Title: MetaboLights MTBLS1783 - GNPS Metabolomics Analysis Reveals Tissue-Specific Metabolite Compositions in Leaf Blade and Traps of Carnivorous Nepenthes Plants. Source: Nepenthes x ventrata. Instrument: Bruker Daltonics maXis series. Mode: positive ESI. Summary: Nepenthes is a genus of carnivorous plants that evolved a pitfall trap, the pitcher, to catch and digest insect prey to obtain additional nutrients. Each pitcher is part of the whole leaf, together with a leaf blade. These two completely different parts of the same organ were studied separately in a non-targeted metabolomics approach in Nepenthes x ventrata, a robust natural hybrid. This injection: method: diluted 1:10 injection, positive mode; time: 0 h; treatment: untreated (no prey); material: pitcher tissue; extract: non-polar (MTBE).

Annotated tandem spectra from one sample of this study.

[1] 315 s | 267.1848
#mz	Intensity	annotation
183.091	100.0	C12H11N2+ (C6H12 lost)
267.185	47.9	C18H23N2+ precursor
166.064	43.1	C12H8N+
182.084	31.1
167.072	28.8
139.054	14.7	C11H7+
181.076	13.9	C12H9N2+ (C6H14 lost)
184.094	12.2
57.070	9.6	C4H9+
140.047	7.4
211.126	4.8
169.088	4.8
85.102	4.2	C6H13+
118.065	4.1	C8H8N+
-> Ion C18H23N2+, likely [M+H]+ of C18H22N2; structure open.

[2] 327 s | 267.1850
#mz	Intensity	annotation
183.092	100.0	C12H11N2+ (C6H12 lost)
267.185	68.6	C18H23N2+ precursor
167.071	38.3
166.065	31.9	C12H8N+
182.085	28.2
211.123	20.7	C14H15N2+ (C4H8 lost)
139.054	13.0	C11H7+
184.095	11.9
168.074	10.2
140.052	9.1
57.070	6.7	C4H9+
165.055	6.6
181.078	4.4
118.064	3.8
-> Ion C18H23N2+, likely [M+H]+ of C18H22N2; structure open.

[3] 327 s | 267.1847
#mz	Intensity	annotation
183.091	100.0	C12H11N2+ (C6H12 lost)
267.184	61.1	C18H23N2+ precursor
166.065	48.9	C12H8N+
182.085	30.3
167.073	30.1
184.095	18.2
139.054	12.7	C11H7+
85.101	9.4	C6H13+
57.070	9.1	C4H9+
181.077	8.6	C12H9N2+ (C6H14 lost)
140.051	7.9
211.124	7.3	C14H15N2+ (C4H8 lost)
143.073	6.5
128.060	6.1
-> Ion C18H23N2+, likely [M+H]+ of C18H22N2; structure open.

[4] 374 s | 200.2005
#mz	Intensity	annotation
200.200	100.0	C12H26NO+ precursor
88.075	44.0	C4H10NO+
57.069	40.5	C4H9+
102.092	27.2	C5H12NO+ (C7H14 lost)
55.054	16.8	C4H7+
58.073	10.9
130.119	10.4
71.085	10.3	C5H11+
116.107	10.1	C6H14NO+ (C6H12 lost)
69.075	9.1
74.059	8.5	C3H8NO+
86.059	7.9	C4H8NO+
72.093	7.5
98.974	7.2
-> Ion C12H26NO+, likely [M+H]+ of C12H25NO; structure open.
Ranked candidates for C12H25NO [M+H]+: 0.46 Dodecanamide, CCCCCCCCCCCC(N)=O; 0.54 none of these

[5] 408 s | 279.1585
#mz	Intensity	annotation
149.023	100.0	C8H5O3+
150.026	21.3
57.069	14.8	C4H9+
121.028	11.5	C7H5O2+
167.033	7.9	C8H7O4+
129.070	7.5	C10H9+
95.010	7.2
45.042	6.7
107.079	6.7
94.065	6.5
155.164	6.2
93.034	6.1	C6H5O+
123.043	6.1	C7H7O2+
65.036	5.8
-> Ion C16H23O4+, likely [M+H]+ of C16H22O4; structure open.
Ranked candidates for C16H22O4 [M+H]+: 0.14 Diisobutyl phthalate, CC(C)COC(=O)c1ccccc1C(=O)OCC(C)C; 0.10 Octyl hydrogen phthalate, CCCCCCCCOC(=O)c1ccccc1C(=O)O; 0.76 none of these

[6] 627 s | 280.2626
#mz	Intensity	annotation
55.054	100.0	C4H7+
95.085	97.7	C7H11+
81.070	95.6	C6H9+
69.070	83.4	C5H9+
83.086	81.0	C6H11+
67.054	58.7	C5H7+
109.101	56.4	C8H13+
97.101	55.3	C7H13+
93.070	45.3	C7H9+
263.237	36.6	C18H31O+ (NH3 lost)
57.070	33.1	C4H9+
245.227	31.6	C18H29+ (H2O + NH3 lost)
123.116	31.2	C9H15+
133.100	30.8	C10H13+
-> Ion formula C18H34NO+; adduct and structure open.

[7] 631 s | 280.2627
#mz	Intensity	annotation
69.070	100.0	C5H9+
81.070	100.0	C6H9+
55.054	96.2	C4H7+
95.086	92.0	C7H11+
109.101	66.5	C8H13+
83.085	65.7	C6H11+
97.101	64.2	C7H13+
67.054	60.4	C5H7+
57.070	43.4	C4H9+
114.091	29.3	C6H12NO+
128.108	26.8	C7H14NO+
263.236	24.9	C18H31O+ (NH3 lost)
123.118	23.8	C9H15+
111.116	23.4	C8H15+
-> Ion formula C18H34NO+; adduct and structure open. Class: Fatty Acyls.

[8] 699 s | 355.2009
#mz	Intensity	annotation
86.096	100.0	C5H12N+
91.055	26.9	C7H7+
89.060	16.2
155.145	11.2
204.033	9.1
59.060	8.9	C2H7N2+
118.965	8.2
172.982	6.8
87.093	6.6
125.129	6.4
137.133	6.4	C10H17+
291.115	6.4
263.139	5.9	C14H19N2O3+ (C7H8 lost)
81.068	5.5
-> Ion formula C21H27N2O3+; adduct and structure open.

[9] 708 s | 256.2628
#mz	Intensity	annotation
256.263	100.0	C16H34NO+ precursor
57.071	18.7	C4H9+
88.076	13.0	C4H10NO+
102.091	10.8	C5H12NO+
55.054	7.3	C4H7+
69.070	5.3	C5H9+
74.060	4.6	C3H8NO+
100.075	3.6	C5H10NO+
72.044	3.4	C3H6NO+
97.099	3.3
55.017	3.1	C3H3O+
57.033	2.9	C3H5O+
72.080	2.5	C4H10N+
128.952	2.5
-> Ion C16H34NO+, likely [M+H]+ of C16H33NO; structure open.
Ranked candidates for C16H33NO [M+H]+: 0.20 Palmitamide, CCCCCCCCCCCCCCCC(N)=O; 0.80 none of these

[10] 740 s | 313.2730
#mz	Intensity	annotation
57.070	100.0	C4H9+
313.273	66.7	C19H37O3+ precursor
95.085	42.4	C7H11+
85.101	34.8	C6H13+
71.085	29.7	C5H11+
57.033	22.7	C3H5O+
69.071	19.8	C5H9+
111.116	19.8	C8H15+
55.054	14.8	C4H7+
67.056	14.4
81.069	12.2	C6H9+
72.089	11.3
117.089	10.7
89.059	10.0
-> Ion formula C19H37O3+; adduct and structure open. Class: Glycerolipids.

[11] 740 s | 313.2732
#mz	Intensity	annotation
57.069	100.0	C4H9+
313.273	56.0	C19H37O3+ precursor
57.033	17.1	C3H5O+
71.086	14.8	C5H11+
109.100	13.4	C8H13+
85.101	12.0	C6H13+
97.101	11.8	C7H13+
95.087	10.4	C7H11+
257.247	8.6	C16H33O2+ (C3H4O lost)
67.053	8.1	C5H7+
57.003	7.2
91.075	6.8	C4H11O2+
55.054	6.3	C4H7+
72.089	6.2
-> Ion formula C19H37O3+; adduct and structure open.

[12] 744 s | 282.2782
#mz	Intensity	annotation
57.070	100.0	C4H9+
69.070	90.2	C5H9+
55.055	82.3	C4H7+
97.101	75.5	C7H13+
83.086	69.9	C6H11+
100.075	59.5	C5H10NO+
114.091	48.4	C6H12NO+
95.085	48.0	C7H11+
97.065	41.5	C6H9O+
111.117	40.2	C8H15+
135.117	37.8	C10H15+
85.102	37.0	C6H13+
109.101	35.7	C8H13+
71.087	34.8	C5H11+
-> FA 18:1 amide, C18H35NO, [M+H]+ (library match).

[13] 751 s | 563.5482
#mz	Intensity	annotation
282.279	100.0	C18H36NO+
283.282	15.2
83.085	13.7	C6H11+
97.102	9.1	C7H13+
114.091	7.8	C6H12NO+
111.080	6.9	C7H11O+
265.253	6.6	C18H33O+
247.242	6.1	C18H31+
69.071	5.4	C5H9+
71.086	5.3	C5H11+
128.107	5.2	C7H14NO+
111.116	5.1	C8H15+
86.060	4.3	C4H8NO+
95.086	4.3	C7H11+
-> Ion formula C36H71N2O2+; adduct and structure open.

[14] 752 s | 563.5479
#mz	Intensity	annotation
282.278	100.0	C18H36NO+
283.283	22.7
121.101	10.0	C9H13+
97.101	9.2	C7H13+
95.085	7.9	C7H11+
114.091	6.7	C6H12NO+
247.242	6.5	C18H31+
100.076	6.2	C5H10NO+
83.085	5.9	C6H11+
265.254	5.6	C18H33O+
142.122	5.4	C8H16NO+
111.116	5.1	C8H15+
163.148	4.4	C12H19+
153.127	3.8
-> Ion formula C36H71N2O2+; adduct and structure open.

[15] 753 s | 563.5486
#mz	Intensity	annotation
282.279	100.0	C18H36NO+
283.282	15.9
97.100	13.0	C7H13+
114.091	8.9	C6H12NO+
111.117	7.0	C8H15+
83.085	6.3	C6H11+
265.255	6.1
128.107	5.7	C7H14NO+
57.070	5.4	C4H9+
247.241	5.3	C18H31+
95.084	5.0	C7H11+
121.101	4.4	C9H13+
97.065	3.9
111.080	3.9
-> Ion formula C36H71N2O2+; adduct and structure open. Class: Fatty Acyls.

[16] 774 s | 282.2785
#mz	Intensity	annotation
57.071	100.0	C4H9+
55.054	64.6	C4H7+
81.070	52.9	C6H9+
97.101	50.8	C7H13+
69.070	41.0	C5H9+
83.086	39.0	C6H11+
71.086	38.9	C5H11+
111.117	35.1	C8H15+
95.084	34.4
128.106	34.4	C7H14NO+
282.278	33.9	C18H36NO+ precursor
109.102	27.2	C8H13+
86.061	25.6	C4H8NO+
125.096	25.1	C8H13O+
-> Ion C18H36NO+, likely [M+H]+ of C18H35NO; structure open.

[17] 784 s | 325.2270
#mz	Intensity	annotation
91.054	100.0	C7H7+
86.096	58.8	C5H12N+
98.985	53.2
106.063	19.4
105.044	16.2	C6H5N2+
125.099	14.0
56.050	13.5	C3H6N+
186.219	12.7
107.050	12.0	C7H7O+
84.081	9.8	C5H10N+
155.061	9.8	C10H7N2+
261.070	9.8
116.997	9.3
153.066	9.1
-> Ion formula C21H29N2O+; adduct and structure open.

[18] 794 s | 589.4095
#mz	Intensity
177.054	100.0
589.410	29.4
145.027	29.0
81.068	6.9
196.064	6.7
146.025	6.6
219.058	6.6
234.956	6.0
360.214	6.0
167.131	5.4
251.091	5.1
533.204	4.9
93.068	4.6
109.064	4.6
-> No confident match or formula.

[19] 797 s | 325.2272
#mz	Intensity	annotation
91.055	100.0	C7H7+
86.096	95.7	C5H12N+
98.985	48.0
233.167	27.0
325.229	23.2	C21H29N2O+ precursor
174.994	17.0
49.929	15.6
99.047	14.8
69.068	13.7
147.085	12.7
46.065	12.4	C2H8N+
103.020	11.9
135.116	11.3	C10H15+
50.005	10.8
-> Ion formula C21H29N2O+; adduct and structure open.

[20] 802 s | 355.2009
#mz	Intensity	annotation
86.097	100.0	C5H12N+
91.054	68.8	C7H7+
87.100	18.4
84.081	17.9	C5H10N+
355.200	16.3	C21H27N2O3+ precursor
93.070	14.8	C7H9+
263.139	14.4	C14H19N2O3+ (C7H8 lost)
183.101	12.4	C10H15O3+
201.132	11.5
126.138	11.1
59.066	10.5
139.048	9.9
86.121	9.3
71.073	9.1
-> Ion formula C21H27N2O3+; adduct and structure open.

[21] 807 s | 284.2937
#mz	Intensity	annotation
284.295	100.0	C18H38NO+ precursor
88.074	12.3	C4H10NO+
46.065	7.4	C2H8N+
57.070	6.9	C4H9+
72.044	5.1	C3H6NO+
57.033	2.4	C3H5O+
74.060	2.4	C3H8NO+
79.053	2.4	C6H7+
100.075	2.0	C5H10NO+
116.106	2.0	C6H14NO+
57.083	1.9
111.119	1.7
62.980	1.7
80.958	1.5
-> Ion formula C18H38NO+; adduct and structure open.
Ranked candidates for C18H37NO [M+H]+: 0.10 N-ethylpalmitamide, CCCCCCCCCCCCCCCC(=O)NCC; 0.05 N-hexadecylacetamide, CCCCCCCCCCCCCCCCNC(C)=O; 0.85 none of these

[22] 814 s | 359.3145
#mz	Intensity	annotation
57.070	100.0	C4H9+
95.086	47.4	C7H11+
341.303	46.5	C21H41O3+ (H2O lost)
85.101	41.0	C6H13+
71.084	32.8	C5H11+
83.085	19.9	C6H11+
267.269	19.1	C18H35O+ (C3H8O3 lost)
109.102	16.9	C8H13+
151.150	14.9
342.310	14.7
69.071	14.5
137.134	13.1
55.054	13.0	C4H7+
58.073	12.0
-> Lipid MG 18:0 (C21H42O4, [M+H]+), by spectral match.

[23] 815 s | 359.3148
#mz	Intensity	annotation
57.070	100.0	C4H9+
95.085	52.9	C7H11+
71.086	50.1	C5H11+
81.070	38.1	C6H9+
85.101	32.1	C6H13+
267.268	31.4	C18H35O+ (C3H8O3 lost)
109.100	25.6	C8H13+
341.306	21.5	C21H41O3+ (H2O lost)
97.101	20.6	C7H13+
123.116	18.1	C9H15+
69.070	17.3	C5H9+
67.054	16.6	C5H7+
83.086	11.9	C6H11+
57.034	11.7	C3H5O+
-> C21H42O4, seen as [M+H]+: MG 18:0. The spectrum gives chain length, not branching or attachment site.

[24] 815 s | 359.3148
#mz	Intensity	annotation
57.070	100.0	C4H9+
95.085	98.7	C7H11+
85.101	64.9	C6H13+
341.305	60.1	C21H41O3+ (H2O lost)
71.086	53.6	C5H11+
81.071	48.7	C6H9+
267.267	37.4	C18H35O+ (C3H8O3 lost)
109.102	32.9	C8H13+
67.054	30.6	C5H7+
97.099	30.4
83.085	22.3	C6H11+
55.054	20.6	C4H7+
285.279	15.3	C18H37O2+ (C3H6O2 lost)
99.116	12.3	C7H15+
-> [M+H]+ of MG 18:0, C21H42O4; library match, given at the level the spectrum supports. The spectrum gives chain length, not branching or attachment site.

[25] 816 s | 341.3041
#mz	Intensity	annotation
57.070	100.0	C4H9+
341.305	86.5	C21H41O3+ precursor
57.033	45.2	C3H5O+
71.085	32.4	C5H11+
95.085	29.1	C7H11+
85.102	16.9	C6H13+
97.101	13.7	C7H13+
69.071	11.0	C5H9+
81.070	10.7	C6H9+
83.086	10.7	C6H11+
109.100	10.3	C8H13+
111.117	7.9	C8H15+
137.132	7.9	C10H17+
113.134	7.4
-> Ion formula C21H41O3+; adduct and structure open. Class: Glycerolipids.

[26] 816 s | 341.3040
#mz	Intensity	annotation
57.070	100.0	C4H9+
341.305	91.7	C21H41O3+ precursor
57.033	66.1	C3H5O+
71.085	53.9	C5H11+
85.101	31.9	C6H13+
109.100	23.0	C8H13+
81.070	21.3	C6H9+
95.084	19.1
97.101	16.6	C7H13+
83.085	16.2	C6H11+
67.054	12.5	C5H7+
267.270	11.9	C18H35O+ (C3H6O2 lost)
69.070	10.0	C5H9+
55.056	7.1
-> Ion formula C21H41O3+; adduct and structure open.

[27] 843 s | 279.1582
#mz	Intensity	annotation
149.023	100.0	C8H5O3+
121.026	36.4
150.027	22.9
55.053	17.5	C4H7+
111.044	12.1	C6H7O2+
122.043	11.0
107.088	9.3
123.080	9.0	C8H11O+
119.090	8.4
71.084	8.2
135.120	8.2
219.120	8.2
201.049	7.8
57.070	7.6	C4H9+
-> Ion C16H23O4+, likely [M+H]+ of C16H22O4; structure open.
Ranked candidates for C16H22O4 [M+H]+: 0.07 Octyl hydrogen phthalate, CCCCCCCCOC(=O)c1ccccc1C(=O)O; 0.05 Diisobutyl phthalate, CC(C)COC(=O)c1ccccc1C(=O)OCC(C)C; 0.88 none of these

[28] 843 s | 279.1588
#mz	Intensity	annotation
149.023	100.0	C8H5O3+
121.037	16.4
150.025	14.9
69.071	8.8
105.043	8.3
57.069	7.0	C4H9+
150.042	6.6
151.028	5.1
221.117	4.1	C13H17O3+ (C3H6O lost)
91.051	4.0
45.036	3.5
91.079	3.5
133.019	3.5
201.043	3.5
-> Ion C16H23O4+, likely [M+H]+ of C16H22O4; structure open. Class: Benzene and substituted derivatives.
Ranked candidates for C16H22O4 [M+H]+: 0.07 Dibutyl phthalate, CCCCOC(=O)c1ccccc1C(=O)OCCCC; 0.05 Octyl hydrogen phthalate, CCCCCCCCOC(=O)c1ccccc1C(=O)O; 0.03 Butyl isobutyl phthalate, CCCCOC(=O)c1ccccc1C(=O)OCC(C)C; 0.03 Diisobutyl phthalate, CC(C)COC(=O)c1ccccc1C(=O)OCC(C)C; 0.82 none of these

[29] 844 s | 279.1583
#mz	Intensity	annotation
149.023	100.0	C8H5O3+
57.070	27.5	C4H9+
150.025	16.8
71.086	14.6	C5H11+
121.033	10.8
99.045	7.5	C5H7O2+
65.039	6.2	C5H5+
79.052	5.8
101.058	5.4
149.133	5.3	C11H17+
94.036	5.0
77.037	4.8
89.059	4.7
148.997	4.6
-> Ion C16H23O4+, likely [M+H]+ of C16H22O4; structure open.
Ranked candidates for C16H22O4 [M+H]+: 0.21 Octyl hydrogen phthalate, CCCCCCCCOC(=O)c1ccccc1C(=O)O; 0.06 2-(2-methylheptoxycarbonyl)benzoic acid, CCCCCC(C)COC(=O)c1ccccc1C(=O)O; 0.05 Butyl isobutyl phthalate, CCCCOC(=O)c1ccccc1C(=O)OCC(C)C; 0.68 none of these

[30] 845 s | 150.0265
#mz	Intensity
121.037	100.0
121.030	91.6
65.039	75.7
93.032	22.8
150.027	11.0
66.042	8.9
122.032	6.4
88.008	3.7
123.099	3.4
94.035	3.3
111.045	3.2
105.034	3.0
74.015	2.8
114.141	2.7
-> No annotation.
